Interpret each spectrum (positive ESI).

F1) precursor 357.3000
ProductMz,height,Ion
265.253,999,C18H33O+ loss of C3H8O3
339.292,583,C21H39O3+ loss of H2O
357.301,337,precursor
247.242,296,C18H31+ loss of C3H10O4
355.286,221,
283.264,154,C18H35O2+ loss of C3H6O2
266.262,130,
340.297,99,
135.119,99,
266.234,74,
151.152,69,
339.228,61,
95.088,59,
267.258,57,
248.242,52,
97.070,44,
191.180,44,
177.160,39,
ID: C21H40O4, [M+H]+: MG 18:1 or an isomer (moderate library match). Elutes at 434 s.

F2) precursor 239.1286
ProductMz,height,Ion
163.075,999,C10H11O2+ loss of C3H8O2
105.034,186,C7H5O+ loss of C6H14O3
164.080,113,
ID: C13H19O4+; most likely C13H18O4 as [M+H]+. No structure assigned. Class: Benzene and substituted derivatives. Elutes at 236 s.
Candidates for C13H18O4 [M+H]+, with the chance of each: 1-(2-hydroxypropoxy)propan-2-yl benzoate, CC(O)COCC(C)OC(=O)c1ccccc1, p=30%; 3-(3-hydroxypropoxy)propyl benzoate, O=C(OCCCOCCCO)c1ccccc1, p=12%; 2-(2-hydroxypropoxy)propyl benzoate, CC(O)COC(C)COC(=O)c1ccccc1, p=6%; 1-(1-hydroxypropan-2-yloxy)propan-2-yl benzoate, CC(CO)OCC(C)OC(=O)c1ccccc1, p=6%; 2-(1-hydroxypropan-2-yloxy)propyl benzoate, CC(CO)OC(C)COC(=O)c1ccccc1, p=3%; not listed, p=43%

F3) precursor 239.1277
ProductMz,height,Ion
163.076,999,C10H11O2+ loss of C3H8O2
105.034,409,C7H5O+ loss of C6H14O3
163.043,144,
239.129,124,precursor
164.083,113,
105.014,102,
97.103,92,C7H13+ loss of C6H6O4
117.059,76,
125.096,69,C8H13O+ loss of C5H6O3
223.073,49,
221.148,35,
ID: C13H19O4+; most likely C13H18O4 as [M+H]+. No structure assigned. Elutes at 351 s.
Candidates for C13H18O4 [M+H]+, with the chance of each: 1-(2-hydroxypropoxy)propan-2-yl benzoate, CC(O)COCC(C)OC(=O)c1ccccc1, p=30%; 3-(3-hydroxypropoxy)propyl benzoate, O=C(OCCCOCCCO)c1ccccc1, p=12%; 2-(2-hydroxypropoxy)propyl benzoate, CC(O)COC(C)COC(=O)c1ccccc1, p=6%; 1-(1-hydroxypropan-2-yloxy)propan-2-yl benzoate, CC(CO)OCC(C)OC(=O)c1ccccc1, p=6%; 2-(1-hydroxypropan-2-yloxy)propyl benzoate, CC(CO)OC(C)COC(=O)c1ccccc1, p=3%; not listed, p=43%

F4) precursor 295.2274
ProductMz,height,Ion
277.215,999,C18H29O2+ loss of H2O
295.228,490,precursor
189.110,291,
278.215,139,
93.070,104,C7H9+
95.086,104,C7H11+
279.231,97,
109.105,86,
85.064,80,C5H9O+
259.202,77,
97.100,69,C7H13+ loss of C11H18O3
91.053,63,C7H7+
135.122,63,
171.100,61,C9H15O3+ loss of C9H16
119.089,60,
241.189,59,
211.135,58,C12H19O3+ loss of C6H12
260.191,58,
ID: Ion formula C18H31O3+; adduct and structure open. Elutes at 307 s.

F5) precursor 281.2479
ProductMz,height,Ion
263.237,999,C18H31O+ loss of H2O
245.228,615,C18H29+ loss of 2 H2O
281.248,380,precursor
97.102,224,C7H13+ loss of C11H20O2
111.115,220,C8H15+ loss of C10H18O2
193.160,215,C13H21O+ loss of C5H12O
125.134,213,C9H17+ loss of C9H16O2
139.148,165,C10H19+ loss of C8H14O2
179.145,162,
167.141,139,
264.236,125,
207.179,123,
197.151,118,
165.128,106,C11H17O+ loss of C7H16O
189.165,95,
199.170,92,C12H23O2+ loss of C6H10
161.130,90,
139.115,90,
ID: Ion formula C18H33O2+; adduct and structure open. Elutes at 439 s.

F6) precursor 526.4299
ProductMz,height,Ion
526.426,999,precursor
509.403,689,C27H57O8+ loss of NH3
510.411,164,
177.115,143,
133.087,141,
327.205,140,
221.137,71,
511.408,51,
510.356,48,
283.168,43,
271.271,39,
89.057,38,
127.130,37,
127.144,35,
509.290,35,
277.186,30,
524.429,30,
178.089,27,
ID: Ion formula C27H60NO8+; adduct and structure open. Elutes at 404 s.

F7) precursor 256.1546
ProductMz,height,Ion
163.077,999,C10H11O2+ loss of C3H11NO2
239.128,685,C13H19O4+ loss of NH3
117.091,158,C6H13O2+ loss of C7H9NO2
164.073,149,
105.035,111,C7H5O+ loss of C6H17NO3
239.080,65,
240.135,62,
197.015,47,
215.016,44,
216.019,35,
160.986,30,
ID: C13H22NO4+; most likely C13H18O4 as [M+NH4]+. No structure assigned. Class: Benzene and substituted derivatives. Elutes at 248 s.

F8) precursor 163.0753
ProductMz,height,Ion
163.076,999,precursor
105.033,434,C7H5O+ loss of C3H6O
106.035,46,
ID: Ion formula C10H11O2+; adduct and structure open. Possibly formed in the source. Elutes at 355 s.

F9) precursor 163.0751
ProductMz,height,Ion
163.075,999,precursor
105.033,242,C7H5O+ loss of C3H6O
105.017,66,
107.069,24,
106.038,17,
91.056,17,C7H7+ loss of C3H4O2
127.091,13,
104.975,12,
ID: Ion formula C10H11O2+; adduct and structure open. Possibly formed in the source. Elutes at 237 s.

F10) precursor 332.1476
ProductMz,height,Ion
149.059,999,C9H9O2+ loss of C9H13NO3
150.060,126,
105.030,94,
332.150,75,precursor
315.091,47,
316.128,41,
181.096,40,
215.026,39,
183.136,35,
203.182,34,
225.129,34,
127.109,33,
189.040,32,
315.124,32,
ID: [M+NH4]+ of C18H18O5: Diethylene glycol dibenzoate, O=C(OCCOCCOC(=O)c1ccccc1)c1ccccc1. Elutes at 351 s.
Candidates for C18H18O5 [M+NH4]+, with the chance of each: Diethylene glycol dibenzoate, O=C(OCCOCCOC(=O)c1ccccc1)c1ccccc1, p=94%; not listed, p=6%

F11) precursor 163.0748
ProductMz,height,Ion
163.076,999,precursor
105.033,571,C7H5O+ loss of C3H6O
106.035,140,
ID: Ion formula C10H11O2+; adduct and structure open. Elutes at 423 s.
Candidates for C10H10O2 [M+H]+, with the chance of each: Benzoylacetone, CC(=O)CC(=O)c1ccccc1, p=15%; Allyl benzoate, C=CCOC(=O)c1ccccc1, p=15%; not listed, p=70%

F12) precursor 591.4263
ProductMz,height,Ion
411.362,999,C29H47O+ loss of C6H12O6
412.365,329,
591.425,126,precursor
429.366,91,
413.369,55,
589.420,52,
ID: C35H59O7+; most likely C35H58O7 as [M+H]+. No structure assigned. Elutes at 432 s.
Candidates for C35H58O7 [M+H]+, with the chance of each: CCC(CCC(C)C1CCC2C3C(=O)C=C4CC(OC5OC(CO)C(O)C(O)C5O)CCC4(C)C3CCC12C)C(C)C, p=47%; not listed, p=53%

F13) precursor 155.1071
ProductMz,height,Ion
109.103,999,C8H13+ loss of CH2O2
155.107,658,precursor
137.098,232,C9H13O+ loss of H2O
110.102,208,
95.049,122,C6H7O+ loss of C3H8O
93.070,76,C7H9+ loss of C2H6O2
119.941,61,
113.096,58,C7H13O+ loss of C2H2O
96.051,55,
137.072,55,
113.056,50,
95.085,48,C7H11+ loss of C2H4O2
139.042,47,
138.095,39,
99.033,30,
ID: C9H15O2+; most likely C9H14O2 as [M+H]+. No structure assigned. Elutes at 258 s.
Candidates for C9H14O2 [M+H]+, with the chance of each: 2-nonen-4-olide, CCCCCC1C=CC(=O)O1, p=43%; 2-butan-2-yl-2,3-dihydropyran-6-one, CCC(C)C1CC=CC(=O)O1, p=5%; 2-butyl-3-methyl-2H-furan-5-one, CCCCC1OC(=O)C=C1C, p=3%; not listed, p=49%

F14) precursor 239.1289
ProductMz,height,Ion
163.076,999,C10H11O2+ loss of C3H8O2
105.034,248,C7H5O+ loss of C6H14O3
239.126,196,precursor
99.079,129,C6H11O+ loss of C7H8O3
173.052,117,
164.081,102,
85.084,94,
175.143,90,
177.156,84,
109.101,82,C8H13+ loss of C5H6O4
106.023,81,
117.090,75,C6H13O2+ loss of C7H6O2
221.195,69,
223.142,52,
163.107,47,
ID: C13H19O4+; most likely C13H18O4 as [M+H]+. No structure assigned. Class: Benzene and substituted derivatives. Elutes at 58 s.
Candidates for C13H18O4 [M+H]+, with the chance of each: 1-(2-hydroxypropoxy)propan-2-yl benzoate, CC(O)COCC(C)OC(=O)c1ccccc1, p=30%; 3-(3-hydroxypropoxy)propyl benzoate, O=C(OCCCOCCCO)c1ccccc1, p=12%; 2-(2-hydroxypropoxy)propyl benzoate, CC(O)COC(C)COC(=O)c1ccccc1, p=6%; 1-(1-hydroxypropan-2-yloxy)propan-2-yl benzoate, CC(CO)OCC(C)OC(=O)c1ccccc1, p=6%; 2-(1-hydroxypropan-2-yloxy)propyl benzoate, CC(CO)OC(C)COC(=O)c1ccccc1, p=3%; not listed, p=43%

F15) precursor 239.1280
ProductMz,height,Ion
163.075,999,C10H11O2+ loss of C3H8O2
117.092,137,C6H13O2+ loss of C7H6O2
164.080,122,
105.034,121,C7H5O+ loss of C6H14O3
239.124,66,
97.067,57,
133.073,50,
165.081,45,
106.037,40,
163.016,40,
ID: C13H19O4+; most likely C13H18O4 as [M+H]+. No structure assigned. Class: Benzene and substituted derivatives. Elutes at 320 s.
Candidates for C13H18O4 [M+H]+, with the chance of each: 1-(2-hydroxypropoxy)propan-2-yl benzoate, CC(O)COCC(C)OC(=O)c1ccccc1, p=30%; 3-(3-hydroxypropoxy)propyl benzoate, O=C(OCCCOCCCO)c1ccccc1, p=12%; 2-(2-hydroxypropoxy)propyl benzoate, CC(O)COC(C)COC(=O)c1ccccc1, p=6%; 1-(1-hydroxypropan-2-yloxy)propan-2-yl benzoate, CC(CO)OCC(C)OC(=O)c1ccccc1, p=6%; 2-(1-hydroxypropan-2-yloxy)propyl benzoate, CC(CO)OC(C)COC(=O)c1ccccc1, p=3%; not listed, p=43%

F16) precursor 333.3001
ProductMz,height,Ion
151.097,999,C6H15O4+ loss of C13H26
333.300,412,precursor
149.059,204,
133.086,138,
89.059,93,
183.212,92,C13H27+ loss of C6H14O4
152.104,90,
134.091,56,
271.229,41,C16H31O3+ loss of C3H10O
107.071,41,C4H11O3+
191.138,39,
113.108,37,
229.040,33,
142.168,31,
ID: C19H41O4+; most likely C19H40O4 as [M+H]+. No structure assigned. Class: Organooxygen compounds. Elutes at 415 s.
Candidates for C19H40O4 [M+H]+, with the chance of each: 2-[2-(2-tridecoxyethoxy)ethoxy]ethanol, CCCCCCCCCCCCCOCCOCCOCCO, p=35%; 2-[2-[2-(11-methyldodecoxy)ethoxy]ethoxy]ethanol, CC(C)CCCCCCCCCCOCCOCCOCCO, p=3%; not listed, p=62%

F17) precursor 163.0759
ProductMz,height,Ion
163.075,999,precursor
105.033,140,C7H5O+ loss of C3H6O
107.069,116,
ID: Ion formula C10H11O2+; adduct and structure open. Elutes at 321 s.
Candidates, with the chance of each: Benzoylacetone, CC(=O)CC(=O)c1ccccc1 as [M+H]+, p=5%; Allyl benzoate, C=CCOC(=O)c1ccccc1 as [M+H]+, p=5%; 3-hydroxypropyl benzoate, O=C(OCCCO)c1ccccc1 as [M+H-H2O]+, p=4%; not listed, p=86%

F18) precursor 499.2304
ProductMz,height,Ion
261.109,999,C13H18NaO4+
497.202,162,
262.110,106,
259.092,90,C13H16NaO4+
ID: Ion formula C26H36NaO8+; adduct and structure open. Elutes at 254 s.

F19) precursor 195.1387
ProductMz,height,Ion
195.138,999,precursor
149.134,228,C11H17+ loss of CH2O2
177.126,133,C12H17O+ loss of H2O
93.068,127,C7H9+ loss of C5H10O2
95.087,122,C7H11+ loss of C5H8O2
133.102,120,C10H13+ loss of C2H6O2
159.120,99,
135.117,89,C10H15+ loss of C2H4O2
111.079,61,
91.055,58,C7H7+ loss of C5H12O2
81.068,54,C6H9+ loss of C6H10O2
131.085,49,C10H11+ loss of C2H8O2
107.084,46,C8H11+ loss of C4H8O2
123.113,38,
149.111,36,
97.057,33,
99.080,32,C6H11O+ loss of C6H8O
83.087,27,C6H11+ loss of C6H8O2
ID: Ion formula C12H19O2+; adduct and structure open. Elutes at 249 s.

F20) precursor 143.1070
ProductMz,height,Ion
143.107,999,precursor
125.096,440,C8H13O+ loss of H2O
107.085,162,C8H11+ loss of 2 H2O
97.091,139,
102.946,88,
ID: C8H15O2+; most likely C8H14O2 as [M+H]+. No structure assigned. Elutes at 86 s.
Candidates for C8H14O2 [M+H]+, with the chance of each: gamma-Octanolactone, CCCCC1CCC(=O)O1, p=32%; 3a-methyl-2,3,5,6,7,7a-hexahydrofuro[3,2-b]pyran, CC12CCOC1CCCO2, p=5%; 4-but-3-enyloxolan-3-ol, C=CCCC1COCC1O, p=5%; not listed, p=58%

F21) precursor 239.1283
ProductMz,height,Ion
163.076,999,C10H11O2+ loss of C3H8O2
105.033,200,C7H5O+ loss of C6H14O3
117.092,103,C6H13O2+ loss of C7H6O2
164.078,74,
239.128,49,precursor
ID: C13H19O4+; most likely C13H18O4 as [M+H]+. No structure assigned. Elutes at 250 s.
Candidates for C13H18O4 [M+H]+, with the chance of each: 1-(2-hydroxypropoxy)propan-2-yl benzoate, CC(O)COCC(C)OC(=O)c1ccccc1, p=30%; 3-(3-hydroxypropoxy)propyl benzoate, O=C(OCCCOCCCO)c1ccccc1, p=12%; 2-(2-hydroxypropoxy)propyl benzoate, CC(O)COC(C)COC(=O)c1ccccc1, p=6%; 1-(1-hydroxypropan-2-yloxy)propan-2-yl benzoate, CC(CO)OCC(C)OC(=O)c1ccccc1, p=6%; 2-(1-hydroxypropan-2-yloxy)propyl benzoate, CC(CO)OC(C)COC(=O)c1ccccc1, p=3%; not listed, p=43%

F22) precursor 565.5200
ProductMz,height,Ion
265.252,999,C18H33O+
283.264,763,C18H35O2+
247.243,250,C18H31+
266.259,124,
529.486,107,
284.264,94,
547.500,73,
195.174,65,C13H23O+
213.182,60,
548.521,58,
309.280,55,C20H37O2+
163.148,52,C12H19+
191.184,52,
563.393,49,
97.104,48,
157.116,47,
167.145,44,C11H19O+
199.164,43,
ID: Ion formula C36H69O4+; adduct and structure open. Elutes at 463 s.

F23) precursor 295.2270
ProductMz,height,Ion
277.218,999,C18H29O2+ loss of H2O
179.141,567,C12H19O+ loss of C6H12O2
278.223,192,
99.081,89,C6H11O+ loss of C12H20O2
95.087,79,C7H11+
109.100,77,C8H13+ loss of C10H18O3
293.212,73,
235.162,71,
193.126,70,
93.070,59,C7H9+
293.193,55,
125.102,54,
161.132,52,C12H17+ loss of C6H14O3
107.078,50,
180.149,47,
215.021,47,
121.104,47,
279.213,46,
ID: C18H31O3+; most likely C18H30O3 as [M+H]+. No structure assigned. Elutes at 362 s.

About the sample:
Species: Homo sapiens
Instrument: maXis
Clinical group: deceased
Extract: 80% methanol
Method: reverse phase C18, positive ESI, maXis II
Treatment: decomposition of donor body outdoors
Material: skin swab
Title: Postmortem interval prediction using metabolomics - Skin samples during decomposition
